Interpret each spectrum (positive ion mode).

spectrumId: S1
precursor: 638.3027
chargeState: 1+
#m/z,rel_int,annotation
193.159,11,C13H21O+
175.148,100,C13H19+
147.117,4,C11H15+
135.117,3,
133.101,29,C10H13+
121.101,3,
119.086,39,C9H11+
109.102,4,C8H13+
107.086,4,C8H11+
105.070,10,C8H9+
95.086,6,C7H11+
93.071,2,
91.055,4,
85.029,3,
84.082,2,
81.071,3,
69.071,8,C5H9+
55.055,3,
Annotation: C28H48NO15+; most likely C28H44O15 as [M+NH4]+. No structure assigned. Energy setting: 27.5.

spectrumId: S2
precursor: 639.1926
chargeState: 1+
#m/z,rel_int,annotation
477.140,14,C23H25O11+
316.090,1,
315.086,100,C17H15O6+
300.063,36,C16H12O6+•
272.068,7,
257.045,2,
Annotation: C29H35O16+; most likely C29H34O16 as [M+H]+. No structure assigned. Energy setting: 27.5.

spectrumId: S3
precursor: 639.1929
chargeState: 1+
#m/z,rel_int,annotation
639.198,1,C29H35O16+ precursor
316.090,1,
315.086,100,C17H15O6+
300.063,36,C16H12O6+•
299.054,1,
272.068,9,
257.045,4,C14H9O5+
229.050,2,
Annotation: The ion is C29H35O16+. Energy setting: 27.5.

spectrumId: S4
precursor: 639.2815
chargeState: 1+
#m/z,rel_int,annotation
639.282,100,C36H39N4O7+ precursor
611.287,69,C35H39N4O6+ (loss of CO)
607.255,13,C35H35N4O6+ (loss of CH4O)
579.262,16,C34H35N4O5+ (loss of C2H4O2)
551.267,18,C33H35N4O4+ (loss of C3H4O3)
449.192,6,C34H25O+
444.193,12,C26H26N3O4+
384.172,6,C24H22N3O2+
370.157,5,C23H20N3O2+
342.124,6,C21H16N3O2+
279.114,5,C17H15N2O2+
227.119,5,C14H15N2O+
225.103,5,C14H13N2O+
204.066,9,C11H10NO3+
172.039,7,C10H6NO2+
120.081,6,C8H10N+
79.055,5,C6H7+
67.055,6,C5H7+
Annotation: C36H39N4O7+; most likely C36H38N4O7 as [M+H]+. No structure assigned. Likely class: Tetrapyrroles and derivatives. Energy setting: 27.5.

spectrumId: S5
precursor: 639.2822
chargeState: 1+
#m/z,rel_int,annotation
639.283,28,C36H39N4O7+ precursor
621.272,13,C36H37N4O6+ (loss of H2O)
611.287,11,C35H39N4O6+ (loss of CO)
607.255,7,C35H35N4O6+ (loss of CH4O)
597.271,100,C34H37N4O6+ (loss of C2H2O)
596.263,3,
579.257,5,
569.277,19,C33H37N4O5+ (loss of C3H2O2)
565.245,16,C33H33N4O5+ (loss of C3H6O2)
561.252,7,
551.267,4,C33H35N4O4+ (loss of C3H4O3)
537.251,15,C32H33N4O4+
519.244,3,
509.257,18,C31H33N4O3+
422.213,4,
407.184,4,
237.140,4,
235.123,3,
Annotation: The ion is C36H39N4O7+. Likely class: Tetrapyrroles and derivatives. Energy setting: 27.5.

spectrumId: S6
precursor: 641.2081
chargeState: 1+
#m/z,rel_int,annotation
383.113,24,C21H19O7+
359.113,24,C19H19O7+
341.103,12,C19H17O6+
329.102,18,C18H17O6+
297.061,29,C13H13O8+
261.040,21,C13H9O6+
249.039,15,C12H9O6+
231.029,19,C12H7O5+
219.029,56,C11H7O5+
195.029,100,C9H7O5+
191.070,20,C11H11O3+
191.034,26,C10H7O4+
183.029,12,C8H7O5+
177.018,15,C9H5O4+
165.018,41,C8H5O4+
153.018,20,C7H5O4+
121.029,12,C7H5O2+
85.029,26,C4H5O2+
Annotation: C29H37O16+; most likely C29H36O16 as [M+H]+. No structure assigned. Energy setting: 27.5.

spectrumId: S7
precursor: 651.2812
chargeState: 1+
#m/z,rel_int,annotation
651.281,22,C37H39N4O7+ precursor
619.255,100,C36H35N4O6+ (loss of CH4O)
587.229,18,C35H31N4O5+ (loss of C2H8O2)
559.234,97,C34H31N4O4+ (loss of C3H8O3)
549.249,6,C33H33N4O4+
531.239,14,
517.223,9,
503.245,5,
499.214,10,C32H27N4O2+
486.206,7,
473.198,5,
472.231,5,
471.222,8,
458.212,5,C32H28NO2+
457.204,6,C30H25N4O+
443.224,5,C30H27N4+
429.212,9,
415.194,8,
Annotation: C37H39N4O7+; most likely C37H38N4O7 as [M+H]+. No structure assigned. Likely class: Tetrapyrroles and derivatives. Energy setting: 27.5.
Structure candidates for C37H38N4O7 [M+H]+, most likely first: 0.13 Petasiphyll A, C=Cc1c(C)c2cc3nc(c4c5[nH]c(cc6nc(cc1[nH]2)C(C=O)=C6CC)c(C)c5C(=O)C4(OC)C(=O)OC)C(CCC(=O)OC)C3C | 0.05 C=Cc1c(C)c2cc3nc(c(C(=O)C(=O)OC)c4nc(cc5[nH]c(cc1[nH]2)c(C)c5CC)C(C)=C4C(=O)OC)C(CCC(=O)OC)=C3C (in silico) | 0.82 not listed

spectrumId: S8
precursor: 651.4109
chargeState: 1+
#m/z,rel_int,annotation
633.398,17,
229.144,25,C12H21O4+
227.128,21,C12H19O4+
109.102,58,C8H13+
107.086,25,C8H11+
105.070,27,C8H9+
97.029,19,C5H5O2+
95.086,43,C7H11+
93.070,38,C7H9+
91.055,28,C7H7+
83.086,18,C6H11+
83.050,32,C5H7O+
81.071,67,C6H9+
81.034,67,C5H5O+
79.055,34,C6H7+
69.034,28,C4H5O+
67.055,100,C5H7+
55.055,36,C4H7+
Annotation: The ion is C36H59O10+. Energy setting: 27.5.

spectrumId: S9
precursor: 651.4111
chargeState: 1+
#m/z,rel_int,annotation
651.409,19,C36H59O10+ precursor
229.144,35,C12H21O4+
227.128,21,C12H19O4+
173.118,19,C9H17O3+
119.086,23,C9H11+
109.102,65,C8H13+
107.086,22,C8H11+
105.070,22,C8H9+
95.086,40,C7H11+
93.071,34,C7H9+
91.055,32,C7H7+
83.050,26,C5H7O+
81.071,64,C6H9+
81.034,57,C5H5O+
79.055,33,C6H7+
69.034,23,C4H5O+
67.055,100,C5H7+
55.055,31,C4H7+
Annotation: The ion is C36H59O10+. Energy setting: 27.5.

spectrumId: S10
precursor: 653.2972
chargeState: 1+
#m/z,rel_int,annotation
653.298,100,C37H41N4O7+ precursor
635.287,72,C37H39N4O6+ (loss of H2O)
621.274,3,C36H37N4O6+ (loss of CH4O)
603.260,6,C36H35N4O5+ (loss of CH6O2)
588.239,4,
575.267,10,C35H35N4O4+ (loss of C2H6O3)
566.291,4,C36H40NO5+ (loss of CHN3O2)
560.244,7,C36H34NO5+ (loss of CH7N3O2)
551.268,8,C35H37NO5+•
544.248,3,
529.225,4,
519.242,8,C34H33NO4+•
501.236,4,C25H33N4O7+
501.192,5,C30H29O7+
491.203,7,
487.212,4,C30H31O6+
457.201,3,C29H29O5+
437.234,3,
Annotation: C37H41N4O7+; most likely C37H40N4O7 as [M+H]+. No structure assigned. Energy setting: 27.5.
Structure candidates for C37H40N4O7 [M+H]+, most likely first: 0.06 C=Cc1c2[nH]c(c1C)C=C1N=C(C(=C(O)C(=O)OC)C3=NC(=CC4=NC(=C2)C(C)=C4CC)C(C)=C3C(=O)OC)C(CCC(=O)OC)C1C | 0.04 C=Cc1c(C)c2cc3nc(c4c5nc(cc6[nH]c(cc1[nH]2)c(C)c6CC)C(C)=C5C(=O)OC4(OC)C(=O)OC)C(CCC(=O)OC)C3C | 0.90 not listed

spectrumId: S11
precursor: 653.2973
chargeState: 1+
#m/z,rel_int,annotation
653.290,5,
622.272,4,
621.272,79,C36H37N4O6+ (loss of CH4O)
589.245,9,C35H33N4O5+ (loss of C2H8O2)
562.251,4,
561.251,100,C34H33N4O4+ (loss of C3H8O3)
547.232,3,
533.253,4,
519.241,3,
501.227,4,
487.216,9,
475.217,3,
459.224,6,C23H31N4O6+
447.218,3,
445.205,4,
431.185,5,
429.171,4,
225.138,4,
Annotation: C37H41N4O7+; most likely C37H40N4O7 as [M+H]+. No structure assigned. Energy setting: 27.5.
Structure candidates for C37H40N4O7 [M+H]+, most likely first: 0.14 C=Cc1c2[nH]c(c1C)C=C1N=C(C(=C(O)C(=O)OC)C3=NC(=CC4=NC(=C2)C(C)=C4CC)C(C)=C3C(=O)OC)C(CCC(=O)OC)C1C | 0.08 C=Cc1c(C)c2cc3nc(c4c5nc(cc6[nH]c(cc1[nH]2)c(C)c6CC)C(C)=C5C(=O)OC4(OC)C(=O)OC)C(CCC(=O)OC)C3C | 0.78 not listed

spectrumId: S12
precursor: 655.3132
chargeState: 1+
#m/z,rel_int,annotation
655.313,100,C37H43N4O7+ precursor
609.271,11,C35H37N4O6+ (loss of C2H6O)
595.294,9,C35H39N4O5+ (loss of C2H4O2)
581.276,4,C34H37N4O5+ (loss of C3H6O2)
563.266,3,C34H35N4O4+ (loss of C3H8O3)
549.250,19,C33H33N4O4+
521.257,11,
508.248,2,
475.214,2,
463.213,4,
462.204,5,C26H28N3O5+
447.232,2,C32H31O2+
435.219,8,
434.211,5,
433.208,5,
419.182,3,C21H27N2O7+
407.225,4,C27H27N4+
405.165,2,C20H25N2O7+
Annotation: C37H43N4O7+; most likely C37H42N4O7 as [M+H]+. No structure assigned. Energy setting: 27.5.

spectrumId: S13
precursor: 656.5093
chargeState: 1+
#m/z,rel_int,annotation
507.404,36,
313.274,97,C19H37O3+
273.186,33,C18H25O2+
131.086,31,C10H11+
115.076,43,C6H11O2+
109.102,43,C8H13+
105.070,38,C8H9+
97.065,86,C6H9O+
95.086,76,C7H11+
93.071,59,C7H9+
91.055,56,C7H7+
81.071,97,C6H9+
79.055,70,C6H7+
71.086,45,C5H11+
69.071,81,C5H9+
67.055,100,C5H7+
57.071,81,C4H9+
55.055,31,C4H7+
Annotation: C37H70NO8+; most likely C37H66O8 as [M+NH4]+. No structure assigned. Energy setting: 27.5.
Structure candidates for C37H66O8 [M+NH4]+, most likely first: 0.08 CCCCCCCCCCCCCCCC(=O)OCC(O)COC(=O)CC=CCC1C(O)CC(O)C1C=CC(O)CCCCC | 0.04 Bullatalicin, CCCCCCCCCCC(O)C1CCC(C(O)CCC(O)C2CCC(CCCCCCCC(O)CC3=CC(C)OC3=O)O2)O1 | 0.88 not listed

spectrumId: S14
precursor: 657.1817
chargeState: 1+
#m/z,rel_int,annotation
495.129,100,C26H23O10+
477.118,11,C26H21O9+
327.051,3,
297.040,4,
287.055,13,C15H11O6+
286.047,19,C15H10O6+•
285.039,5,C15H9O6+
258.052,8,
257.045,41,C14H9O5+
242.057,5,
229.049,4,
191.071,3,
167.071,3,
153.018,4,
131.049,3,
97.029,3,
85.029,8,C4H5O2+
69.034,4,
Annotation: C32H33O15+; most likely C32H32O15 as [M+H]+. No structure assigned. Energy setting: 27.5.

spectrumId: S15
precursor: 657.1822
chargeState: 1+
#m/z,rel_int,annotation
496.132,2,
495.129,100,C26H23O10+
477.118,14,C26H21O9+
465.119,4,
341.066,2,
297.040,4,
287.055,18,C15H11O6+
286.047,23,C15H10O6+•
285.040,6,C15H9O6+
258.052,11,C14H10O5+•
257.045,47,C14H9O5+
242.058,7,
229.050,4,
203.034,3,
191.070,4,C11H11O3+
178.063,3,
153.018,4,C7H5O4+
131.049,3,
Annotation: C32H33O15+; most likely C32H32O15 as [M+H]+. No structure assigned. Energy setting: 27.5.

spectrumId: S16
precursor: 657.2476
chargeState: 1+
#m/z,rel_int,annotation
657.247,100,C33H39ClFN4O7+ precursor
639.238,44,C33H37ClFN4O6+ (loss of H2O)
625.216,4,
621.274,5,C33H38FN4O7+ (loss of HCl)
607.210,9,C32H34ClN3O7+•
579.216,27,
569.231,3,
537.206,6,
533.174,4,
523.193,5,C28H29ClFN4O3+
519.196,8,
505.180,3,
495.160,3,
477.185,3,
455.194,4,
441.190,8,
81.070,5,C6H9+
67.055,5,C5H7+
Annotation: C33H39ClFN4O7+ fits the precursor and fragments; [M+H]+ of C33H38ClFN4O7. Structure not assigned. Energy setting: 27.5.

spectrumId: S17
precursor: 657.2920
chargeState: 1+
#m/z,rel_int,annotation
625.266,100,C35H37N4O7+ (loss of CH4O)
613.302,78,C35H41N4O6+ (loss of CO2)
598.276,10,
597.271,58,C34H37N4O6+ (loss of C2H4O2)
583.255,9,
581.275,26,
553.285,11,C35H39NO5+•
538.258,13,
537.250,23,
511.273,17,
510.265,15,C33H36NO4+
509.258,12,C33H35NO4+•
508.248,18,
495.235,15,
461.236,9,C30H29N4O+
435.224,9,C21H31N4O6+
423.218,25,
409.204,8,C26H25N4O+
Annotation: C36H41N4O8+; most likely C36H40N4O8 as [M+H]+. No structure assigned. Energy setting: 27.5.

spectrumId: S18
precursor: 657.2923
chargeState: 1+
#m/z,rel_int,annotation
625.266,100,C35H37N4O7+ (loss of CH4O)
613.303,75,C35H41N4O6+ (loss of CO2)
598.280,11,
597.272,60,C34H37N4O6+ (loss of C2H4O2)
581.276,27,C34H37N4O5+ (loss of C2H4O3)
553.287,11,
538.258,13,
537.251,22,C32H33N4O4+
511.274,17,C33H37NO4+•
510.265,14,C33H36NO4+
509.260,16,
508.248,19,
495.238,19,C29H35O7+
493.216,10,C34H27N3O+•
461.238,9,
435.221,9,
423.219,24,
409.203,8,
Annotation: C36H41N4O8+; most likely C36H40N4O8 as [M+H]+. No structure assigned. Energy setting: 27.5.

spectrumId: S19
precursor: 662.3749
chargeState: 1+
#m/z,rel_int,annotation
465.285,100,C26H41O7+
447.275,38,
285.170,29,C15H25O5+
267.159,20,C15H23O4+
255.159,99,C14H23O4+
211.133,37,C12H19O3+
193.122,27,C12H17O2+
135.117,40,C10H15+
107.086,29,C8H11+
95.050,22,C6H7O+
93.070,44,C7H9+
91.055,26,C7H7+
83.050,17,C5H7O+
81.071,28,C6H9+
81.034,41,C5H5O+
79.055,44,C6H7+
67.055,40,C5H7+
57.034,17,C3H5O+
Annotation: C32H56NO13+; most likely C32H52O13 as [M+NH4]+. No structure assigned. Energy setting: 27.5.

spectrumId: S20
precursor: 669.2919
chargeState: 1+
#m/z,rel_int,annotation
651.282,100,C37H39N4O7+ (loss of H2O)
637.266,60,C36H37N4O7+ (loss of CH4O)
620.263,7,
619.255,40,C36H35N4O6+ (loss of CH6O2)
605.242,7,C35H33N4O6+ (loss of C2H8O2)
564.239,8,C35H34NO6+
563.228,10,C30H33N3O8+•
561.251,9,
559.233,8,C33H35O8+
521.219,8,
507.202,9,C29H31O8+
501.232,7,
491.204,7,
430.219,7,C19H32N3O8+
402.182,7,C24H24N3O3+
302.165,6,C20H20N3+
234.077,12,C12H12NO4+
202.050,11,C11H8NO3+
Annotation: C37H41N4O8+; most likely C37H40N4O8 as [M+H]+. No structure assigned. Energy setting: 27.5.
Structure candidates for C37H40N4O8 [M+H]+, most likely first: 0.10 C=Cc1c(C)c2cc3nc(c4c5nc(cc6[nH]c(cc1[nH]2)c(C)c6CC)C(C)=C5C(=O)OC4(O)C(=O)OC)C(CCC(=O)OCCO)C3C | 0.90 not listed

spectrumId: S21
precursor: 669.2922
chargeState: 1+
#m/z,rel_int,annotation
669.292,100,C37H41N4O8+ precursor
637.266,3,C36H37N4O7+ (loss of CH4O)
623.250,5,C35H35N4O7+ (loss of C2H6O)
609.269,6,
595.256,4,C34H35N4O6+ (loss of C3H6O2)
577.242,4,C31H35N3O8+•
563.229,17,C33H31N4O5+
549.251,4,
535.233,10,C31H35O8+
507.240,5,C31H31N4O3+
449.198,5,
448.188,4,C25H26N3O5+
447.173,3,
433.209,3,C21H29N4O6+
421.203,5,
420.197,3,C29H26NO2+
419.185,4,C24H25N3O4+•
393.208,3,
Annotation: C37H41N4O8+; most likely C37H40N4O8 as [M+H]+. No structure assigned. Energy setting: 27.5.

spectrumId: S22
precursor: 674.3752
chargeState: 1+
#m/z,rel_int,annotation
477.285,76,C27H41O7+
459.274,50,
285.170,17,C15H25O5+
283.154,22,C15H23O5+
267.159,100,C15H23O4+
211.132,16,
193.123,24,C12H17O2+
119.086,15,C9H11+
105.070,17,C8H9+
95.050,28,C6H7O+
93.070,21,C7H9+
91.055,25,C7H7+
83.086,24,C6H11+
81.071,31,C6H9+
81.034,84,C5H5O+
79.055,29,C6H7+
67.055,29,C5H7+
55.055,16,C4H7+
Annotation: C33H56NO13+; most likely C33H52O13 as [M+NH4]+. No structure assigned. Energy setting: 27.5.

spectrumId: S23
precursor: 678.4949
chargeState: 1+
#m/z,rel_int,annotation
643.457,67,C39H63O7+ (loss of H2O + NH3)
635.284,67,
367.249,29,C21H35O5+
293.211,100,C18H29O3+
277.216,43,C18H29O2+
179.143,58,C12H19O+
121.102,27,C9H13+
107.086,32,C8H11+
99.081,25,C6H11O+
95.086,46,C7H11+
93.071,55,C7H9+
91.055,43,C7H7+
81.071,68,C6H9+
79.055,58,C6H7+
71.086,38,C5H11+
69.071,28,C5H9+
67.055,55,C5H7+
55.055,32,C4H7+
Annotation: C39H68NO8+; most likely C39H64O8 as [M+NH4]+. No structure assigned. Energy setting: 27.5.

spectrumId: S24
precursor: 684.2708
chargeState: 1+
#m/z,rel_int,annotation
231.050,26,C9H11O7+
159.029,20,C6H7O5+
145.049,31,C6H9O4+
135.117,81,C10H15+
127.039,75,C6H7O3+
109.029,48,C6H5O2+
107.086,100,C8H11+
105.019,39,C3H5O4+
99.045,19,C5H7O2+
97.029,40,C5H5O2+
93.070,92,C7H9+
91.055,25,C7H7+
87.008,40,C3H3O3+
85.029,90,C4H5O2+
81.034,38,C5H5O+
79.055,18,C6H7+
69.034,36,C4H5O+
53.039,15,C4H5+
Annotation: C28H46NO18+; most likely C28H42O18 as [M+NH4]+. No structure assigned. Energy setting: 27.5.

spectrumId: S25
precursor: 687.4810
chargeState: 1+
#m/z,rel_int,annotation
687.481,100,C39H68NaO8+ precursor
391.248,3,C21H36NaO5+
353.229,1,
335.220,7,C18H32NaO4+
131.086,1,C10H11+
117.070,1,C9H9+
109.102,2,C8H13+
107.086,1,C8H11+
105.071,1,C8H9+
95.086,4,C7H11+
93.071,3,C7H9+
91.055,2,C7H7+
83.086,1,C6H11+
81.071,5,C6H9+
79.055,3,C6H7+
69.071,1,C5H9+
67.055,5,C5H7+
55.055,1,C4H7+
Annotation: C39H68NaO8+; most likely C39H68O8 as [M+Na]+. No structure assigned. Energy setting: 27.5.

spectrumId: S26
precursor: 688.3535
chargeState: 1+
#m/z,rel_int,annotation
491.265,44,C27H39O8+
283.154,100,C15H23O5+
163.112,18,C11H15O+
145.101,12,C11H13+
135.117,9,C10H15+
123.081,6,C8H11O+
107.086,10,C8H11+
105.070,7,C8H9+
93.071,18,C7H9+
91.055,8,C7H7+
83.086,8,C6H11+
83.050,9,C5H7O+
81.071,10,C6H9+
81.034,7,C5H5O+
79.055,12,C6H7+
67.055,8,C5H7+
57.034,8,C3H5O+
55.055,10,C4H7+
Annotation: C33H54NO14+; most likely C33H50O14 as [M+NH4]+. No structure assigned. Energy setting: 27.5.

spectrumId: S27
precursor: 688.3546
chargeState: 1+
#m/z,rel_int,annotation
491.265,81,C27H39O8+
283.154,100,C15H23O5+
227.128,37,C12H19O4+
163.112,43,C11H15O+
145.101,20,C11H13+
135.117,28,C10H15+
121.102,9,C9H13+
119.086,8,C9H11+
117.070,7,C9H9+
107.086,18,C8H11+
95.086,19,C7H11+
93.071,25,C7H9+
91.055,10,C7H7+
83.086,8,C6H11+
81.071,14,C6H9+
79.055,18,C6H7+
67.055,9,C5H7+
55.055,9,C4H7+
Annotation: C33H54NO14+; most likely C33H50O14 as [M+NH4]+. No structure assigned. Energy setting: 27.5.

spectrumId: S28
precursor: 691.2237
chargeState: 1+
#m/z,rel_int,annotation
545.166,18,C27H29O12+
384.116,2,
383.113,100,C21H19O7+
365.103,3,
355.119,4,C20H19O6+
327.049,2,
323.056,6,
311.055,14,
297.040,2,
295.060,2,
286.047,8,
281.045,2,
265.050,3,
258.053,2,
163.039,3,
153.018,17,
85.029,7,C4H5O2+
71.050,6,C4H7O+
Annotation: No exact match. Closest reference: Epimedoside A, CC(C)=CCc1c(OC2OC(CO)C(O)C(O)C2O)cc(O)c2c(=O)c(OC3OC(C)C(O)C(O)C3O)c(-c3ccc(O)cc3)oc12 ([M+H]+ 663.2283), shifted by +27.9949 (+CO). 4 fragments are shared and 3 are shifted. Formula C33H38O16, [M+H]+. The link is tentative. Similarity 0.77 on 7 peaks. Energy setting: 27.5.

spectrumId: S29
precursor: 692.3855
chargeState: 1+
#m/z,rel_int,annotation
513.306,30,C27H45O9+
495.296,64,C27H43O8+
423.275,34,C24H39O6+
269.175,57,C15H25O4+
229.144,52,C12H21O4+
125.097,19,C8H13O+
109.102,52,C8H13+
107.086,30,C8H11+
95.086,21,C7H11+
93.071,44,C7H9+
91.055,31,C7H7+
83.086,22,C6H11+
81.071,72,C6H9+
81.034,18,C5H5O+
79.055,36,C6H7+
69.071,18,C5H9+
67.055,100,C5H7+
55.055,35,C4H7+
Annotation: C33H58NO14+; most likely C33H54O14 as [M+NH4]+. No structure assigned. Energy setting: 27.5.

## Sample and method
Source given for the study: Juncus setchuensis
Instrument: Q Exactive
Study: Reference metabolome of Juncus setchuensis, several tissues, redundant spectra removed
